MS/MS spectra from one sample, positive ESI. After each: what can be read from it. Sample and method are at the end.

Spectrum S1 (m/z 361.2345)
strong (>30%): 343.2239 [C20H32NaO3+ (H2O lost)]
medium (5-30%): 361.2351 [precursor] 343.3381
weak (<5%): 143.0698
Ion C20H34NaO4+, likely [M+Na]+ of C20H34O4; structure open. tR 6.4 min.

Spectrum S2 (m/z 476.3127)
strong (>30%): 476.3129 [precursor] 322.3097 [C21H40NO+ (C3H7O5P lost)] 304.2992 [C21H38N+ (C3H9O6P lost)] 95.0854 [C7H11+] 81.0699 [C6H9+]
medium (5-30%): 458.3033 [C24H45NO5P+ (H2O lost)] 392.1413 261.2582 [C19H33+] 198.0520 [C5H13NO5P+] 173.0205 [C3H10O6P+] 149.1324 [C11H17+] 135.1165 [C10H15+] 121.1010 [C9H13+] 109.1009 [C8H13+] 107.0853 [C8H11+] 98.9841 [H4O4P+] 93.0697 [C7H9+] 83.0855 [C6H11+] 69.0702 [C5H9+] 67.0544 [C5H7+] 62.0603 [C2H8NO+] 60.0448 [C2H6NO+]
Ion C24H47NO6P+, likely [M+H]+ of C24H46NO6P; structure open. tR 6.4 min.

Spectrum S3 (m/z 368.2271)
strong (>30%): 368.2263 [precursor] 350.2165 [C16H32NO7+ (H2O lost)]
medium (5-30%): 350.2754
weak (<5%): 332.2654 304.2720 180.1452 179.1427 131.0852 [C10H11+] 121.1011 119.0853 117.0695 [C9H9+] 107.0851 105.0695 [C8H9+] 95.0854 [C7H11+] 93.0698 [C7H9+] 91.0541 [C7H7+] 83.0854 81.0699 [C6H9+] 79.0544 [C6H7+] 69.0700 [C5H9+] 67.0544 [C5H7+]
Formula only (level 4): C16H33NO8, [M+H]+. tR 6.6 min.

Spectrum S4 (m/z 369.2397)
strong (>30%): 369.2396 [precursor]
medium (5-30%): 351.2289 [C22H32NaO2+ (H2O lost)] 187.1329 [C10H19O3+ (C12H15Na lost)] 113.0959 [C7H13O+] 95.0854 [C7H11+] 85.1012 [C6H13+] 81.0700 [C6H9+] 67.0545 [C5H7+]
weak (<5%): 277.2520 [C19H33O+ (C3HNaO2 lost)] 165.1269 [C11H17O+] 149.1322 [C11H17+] 141.1269 [C9H17O+] 133.1008 [C10H13+] 123.1167 [C9H15+] 109.1009 [C8H13+] 107.0853 [C8H11+] 93.0699 [C7H9+] 83.0856 [C6H11+] 79.0543 [C6H7+] 69.0701 [C5H9+] 57.0703 [C4H9+] 57.0340 [C3H5O+]
Ion C22H34NaO3+, likely [M+Na]+ of C22H34O3; structure open. tR 6.7 min.

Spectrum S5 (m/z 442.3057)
strong (>30%): 442.3052 [precursor] 232.1076 [C12H14N3O2+] 110.0711 [C5H8N3+]
medium (5-30%): 320.2697 [C19H34N3O+ (C7H6O2 lost)] 133.0851 89.0594 71.0857 [C5H11+]
weak (<5%): 424.2929 371.2364 318.0280 174.2203 152.0611 112.0866 [C5H10N3+] 90.0628 85.1015 [C6H13+] 83.0858 69.0700 [C5H9+] 57.9953 57.0702 [C4H9+]
Ion C26H40N3O3+, likely [M+H]+ of C26H39N3O3; structure open. tR 6.9 min.

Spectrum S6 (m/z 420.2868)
strong (>30%): 155.0101 98.9840 95.0854 [C7H11+] 81.0699 [C6H9+]
medium (5-30%): 249.2577 [C18H33+ (C8H6NNaO2 lost)] 151.1485 [C11H19+] 137.1322 [C10H17+] 133.0853 128.0706 [C6H10NO2+] 123.1167 [C9H15+] 111.1165 [C8H15+] 109.1011 [C8H13+] 97.1009 [C7H13+] 89.0597 83.0857 [C6H11+] 71.0856 [C5H11+] 69.0701 [C5H9+] 67.0545 [C5H7+] 57.0703 [C4H9+] 55.0546 [C4H7+]
weak (<5%): 228.8881 82.0649 [C5H8N+]
Ion formula C26H39NNaO2+; adduct and structure open. Another ion of the same compound would help confirm this. tR 7.0 min.

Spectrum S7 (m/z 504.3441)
strong (>30%): 504.3446 [precursor] 350.3413 [C23H44NO+ (C3H7O5P lost)] 332.3307 [C23H42N+ (C3H9O6P lost)] 95.0854 [C7H11+] 81.0699 [C6H9+]
medium (5-30%): 486.3334 [C26H49NO5P+ (H2O lost)] 289.2884 [C21H37+] 198.0525 [C5H13NO5P+] 173.0208 [C3H10O6P+] 149.1324 [C11H17+] 135.1166 [C10H15+] 121.1010 [C9H13+] 109.1010 [C8H13+] 107.0854 [C8H11+] 98.9840 [H4O4P+] 98.0963 [C6H12N+] 93.0698 [C7H9+] 83.0855 [C6H11+] 69.0701 [C5H9+] 67.0545 [C5H7+] 62.0604 [C2H8NO+] 60.0448 [C2H6NO+]
Formula C26H50NO6P ([M+H]+), rings plus double bonds: 3. No structure assigned. tR 7.0 min.

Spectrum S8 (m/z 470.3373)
strong (>30%): 470.3369 [precursor] 232.1078 [C12H14N3O2+] 110.0711 [C5H8N3+]
medium (5-30%): 112.0867 [C5H10N3+]
weak (<5%): 452.3265 348.3004 [C21H38N3O+ (C7H6O2 lost)] 135.0437
Ion C28H44N3O3+, likely [M+H]+ of C28H43N3O3; structure open. tR 7.2 min.
Candidates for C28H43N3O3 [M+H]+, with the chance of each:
- 11% CCCCCCCCCCCCCCCC(=O)NC(Cc1cnc[nH]1)C(=O)Oc1ccccc1 (in silico)
- 89% something else

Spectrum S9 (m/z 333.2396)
strong (>30%): 333.2411 [precursor]
medium (5-30%): 316.1560 151.0959 149.1322 [C11H17+ (C8H17NaO3 lost)] 149.0951 [C10H13O+ (C9H21NaO2 lost)] 135.1167 [C10H15+ (C9H19NaO3 lost)] 121.1010 [C9H13+] 107.0855 [C8H11+] 95.0855 [C7H11+] 93.0698 [C7H9+] 91.0542 [C7H7+] 89.0596 85.1012 [C6H13+] 81.0699 [C6H9+] 71.0857 [C5H11+] 58.0656 57.0704 [C4H9+]
weak (<5%): 241.8957 115.0507
Ion formula C19H34NaO3+; adduct and structure open. Another ion of the same compound would help confirm this. tR 7.3 min.

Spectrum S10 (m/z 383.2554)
strong (>30%): 383.2540 [precursor]
medium (5-30%): 365.2065 213.1632 [C16H21+ (C7H15NaO3 lost)] 194.1185 173.1332 [C13H17+] 161.1325 [C12H17+] 159.1167 [C12H15+] 157.1003 [C12H13+] 145.1009 [C11H13+] 135.1168 [C10H15+] 133.1007 [C10H13+] 131.0853 [C10H11+] 121.1011 [C9H13+] 119.0851 [C9H11+] 117.0698 [C9H9+] 107.0852 [C8H11+] 105.0697 [C8H9+] 95.0853 [C7H11+] 93.0699 [C7H9+] 90.9765 81.0699 [C6H9+] 62.9821
Ion C23H36NaO3+, likely [M+Na]+ of C23H36O3; structure open. tR 7.5 min.
Candidates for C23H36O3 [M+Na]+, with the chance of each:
- 21% Drostanolone propionate, CCC(=O)OC1CCC2C3CCC4CC(=O)C(C)CC4(C)C3CCC12C
- 11% propanoyl (5Z,8Z,11Z,14Z)-icosa-5,8,11,14-tetraenoate, CCCCCC=CCC=CCC=CCC=CCCCC(=O)OC(=O)CC
- 68% something else

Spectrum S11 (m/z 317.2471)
strong (>30%): 317.2471 [precursor]
medium (5-30%): 235.1692 [C15H23O2+ (C6H10 lost)] 189.1637 [C14H21+ (C7H12O2 lost)] 175.1476 [C13H19+ (C8H14O2 lost)] 161.1323 [C12H17+ (C9H16O2 lost)] 149.1324 [C11H17+ (C10H16O2 lost)] 147.1166 [C11H15+ (C10H18O2 lost)] 145.1010 [C11H13+ (C10H20O2 lost)] 135.1164 [C10H15+ (C11H18O2 lost)] 133.1009 [C10H13+ (C11H20O2 lost)] 131.0853 [C10H11+ (C11H22O2 lost)] 123.1166 [C9H15+ (C12H18O2 lost)] 121.1011 [C9H13+ (C12H20O2 lost)] 119.0854 [C9H11+ (C12H22O2 lost)] 109.1011 [C8H13+] 107.0854 [C8H11+] 105.0698 [C8H9+] 95.0854 [C7H11+] 93.0698 [C7H9+] 91.0540 [C7H7+] 81.0699 [C6H9+] 67.0545 [C5H7+]
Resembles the [M+H]+ spectrum of FA 22:5 (m/z 331.2632); the precursor differs by -CH2. Ion C21H33O2+, neutral C21H32O2. Reads as one CH2 fewer (demethylated form or lower homolog). tR 7.7 min.

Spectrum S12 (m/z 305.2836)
strong (>30%): 305.2823 [precursor] 135.1165 [C10H15+ (C11H22O lost)] 121.1011 [C9H13+ (C12H24O lost)] 109.1010 [C8H13+ (C13H24O lost)] 107.0854 [C8H11+ (C13H26O lost)] 95.0854 [C7H11+] 93.0698 [C7H9+] 81.0699 [C6H9+] 67.0545 [C5H7+]
medium (5-30%): 287.2730 [C21H35+ (H2O lost)] 177.1629 [C13H21+ (C8H16O lost)] 175.1479 [C13H19+ (C8H18O lost)] 163.1477 [C12H19+ (C9H18O lost)] 149.1321 [C11H17+ (C10H20O lost)] 147.1166 [C11H15+ (C10H22O lost)] 133.1009 [C10H13+ (C11H24O lost)] 123.1166 [C9H15+ (C12H22O lost)] 119.0853 [C9H11+ (C12H26O lost)] 105.0698 [C8H9+] 83.0854 [C6H11+] 79.0544 [C6H7+] 69.0702 [C5H9+]
Ion formula C21H37O+; adduct and structure open. tR 7.8 min.

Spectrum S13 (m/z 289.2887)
strong (>30%): 289.2886 [precursor] 149.1324 [C11H17+ (C10H20 lost)] 135.1166 [C10H15+ (C11H22 lost)] 121.1011 [C9H13+ (C12H24 lost)] 107.0854 [C8H11+ (C13H26 lost)] 95.0855 [C7H11+ (C14H26 lost)] 93.0698 [C7H9+ (C14H28 lost)] 81.0700 [C6H9+]
medium (5-30%): 163.1480 [C12H19+ (C9H18 lost)] 123.1165 [C9H15+ (C12H22 lost)] 109.1011 [C8H13+ (C13H24 lost)] 97.1011 [C7H13+ (C14H24 lost)] 83.0856 [C6H11+] 79.0544 [C6H7+] 69.0701 [C5H9+] 67.0545 [C5H7+] 57.0704 [C4H9+] 55.0547 [C4H7+]
weak (<5%): 233.2266 [C17H29+ (C4H8 lost)] 193.1943 111.1165
Ion formula C21H37+; adduct and structure open. tR 8.4 min.

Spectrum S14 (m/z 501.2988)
strong (>30%): 309.1119 [C19H17O4+ (C14H24 lost)] 105.0331 [C7H5O+]
medium (5-30%): 469.3040 374.3051 217.0861 [C13H13O3+] 83.0855 [C6H11+] 81.0703 [C6H9+] 69.0700 [C5H9+] 57.0703 [C4H9+] 55.0547 [C4H7+]
Ion formula C33H41O4+; adduct and structure open. tR 8.5 min.

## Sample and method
Source given for the study: environmental samples
Mass spectrometer: Q Exactive
Study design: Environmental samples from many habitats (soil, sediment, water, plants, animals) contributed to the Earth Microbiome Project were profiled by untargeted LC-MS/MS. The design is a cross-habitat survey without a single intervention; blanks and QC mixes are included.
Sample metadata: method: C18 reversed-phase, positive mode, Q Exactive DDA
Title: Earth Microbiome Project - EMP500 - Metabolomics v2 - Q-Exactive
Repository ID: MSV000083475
